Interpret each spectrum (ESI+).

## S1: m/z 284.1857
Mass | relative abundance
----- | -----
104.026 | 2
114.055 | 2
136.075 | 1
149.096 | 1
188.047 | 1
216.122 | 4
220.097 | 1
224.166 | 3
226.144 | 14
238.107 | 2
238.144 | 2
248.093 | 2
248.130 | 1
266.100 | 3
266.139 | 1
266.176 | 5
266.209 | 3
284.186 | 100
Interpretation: The ion is C15H26NO4+. Estimated probability 0.91. It comes off at 115 s.
Fragment ions: 104.026 C7H4O+•; 114.055 C5H8NO2+; 136.075 C8H10NO+; 149.096 C10H13O+; 216.122 C10H18NO4+ loss of C5H8; 224.166 C13H22NO2+ loss of C2H4O2; 226.144 C12H20NO3+ loss of C3H6O; 238.144 C13H20NO3+ loss of C2H6O; 266.176 C15H24NO3+ loss of H2O; 284.186 C15H26NO4+ precursor

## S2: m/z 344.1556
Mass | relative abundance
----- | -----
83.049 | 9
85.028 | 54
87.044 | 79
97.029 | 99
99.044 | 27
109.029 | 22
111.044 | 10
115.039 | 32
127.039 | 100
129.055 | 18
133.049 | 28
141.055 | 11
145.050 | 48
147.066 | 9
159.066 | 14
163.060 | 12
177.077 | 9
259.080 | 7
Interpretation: Likely formula C12H22O10 ([M+NH4]+, ion C12H26NO10+). Estimated probability 0.99. It comes off at 54 s.
Fragment ions: 83.049 C5H7O+; 85.028 C4H5O2+; 87.044 C4H7O2+; 97.029 C5H5O2+; 99.044 C5H7O2+; 109.029 C6H5O2+; 111.044 C6H7O2+; 115.039 C5H7O3+; 127.039 C6H7O3+; 129.055 C6H9O3+; 133.049 C5H9O4+; 141.055 C7H9O3+; 145.050 C6H9O4+; 147.066 C6H11O4+; 159.066 C7H11O4+; 163.060 C6H11O5+; 177.077 C7H13O5+

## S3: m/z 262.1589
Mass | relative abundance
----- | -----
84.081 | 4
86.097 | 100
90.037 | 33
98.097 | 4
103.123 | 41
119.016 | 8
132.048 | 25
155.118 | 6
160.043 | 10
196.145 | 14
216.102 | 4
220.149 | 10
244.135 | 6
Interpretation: Likely formula C11H23N3O2S ([M+H]+, ion C11H24N3O2S+). Estimated probability 0.99. It comes off at 76 s.
Fragment ions: 86.097 C5H12N+; 90.037 C3H8NS+; 98.097 C6H12N+; 103.123 C5H15N2+; 119.016 C4H7O2S+; 132.048 C5H10NOS+; 155.118 C8H15N2O+; 160.043 C6H10NO2S+; 196.145 C10H18N3O+ loss of CH6OS; 220.149 C9H22N3OS+ loss of C2H2O
Candidates for C11H23N3O2S [M+H]+, with the chance of each: CSCC(NC(C)=O)C(=O)NCCCCCN (in silico) (0.17); none of these (0.83)

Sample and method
Source given for the study: environmental samples
Mass spectrometer: Q Exactive
Preparation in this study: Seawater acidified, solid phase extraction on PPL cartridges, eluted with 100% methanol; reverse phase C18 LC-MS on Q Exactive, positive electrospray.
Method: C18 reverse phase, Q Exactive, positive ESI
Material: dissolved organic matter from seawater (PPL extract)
Extract: solid phase extraction (PPL), methanol
Dataset: Lab ETNP 2017 and 2018
